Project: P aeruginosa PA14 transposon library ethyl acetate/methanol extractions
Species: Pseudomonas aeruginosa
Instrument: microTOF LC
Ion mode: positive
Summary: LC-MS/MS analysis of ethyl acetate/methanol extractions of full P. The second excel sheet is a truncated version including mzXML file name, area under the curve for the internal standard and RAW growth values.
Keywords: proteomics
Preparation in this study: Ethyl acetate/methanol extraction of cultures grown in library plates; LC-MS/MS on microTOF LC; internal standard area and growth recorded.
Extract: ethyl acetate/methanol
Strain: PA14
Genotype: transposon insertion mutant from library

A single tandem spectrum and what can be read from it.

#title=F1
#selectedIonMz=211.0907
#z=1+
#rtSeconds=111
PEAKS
110.0716 (6)
156.0781 (5)
168.0701 (100)
169.0730 (16)
181.0748 (5)
183.0936 (47) C9H15N2S+ (CO lost)
184.0942 (16)
196.0637 (59)
197.0654 (9)
211.0881 (97) precursor
Ion formula C10H15N2OS+; adduct and structure open. Another ion of the same compound would help confirm this.
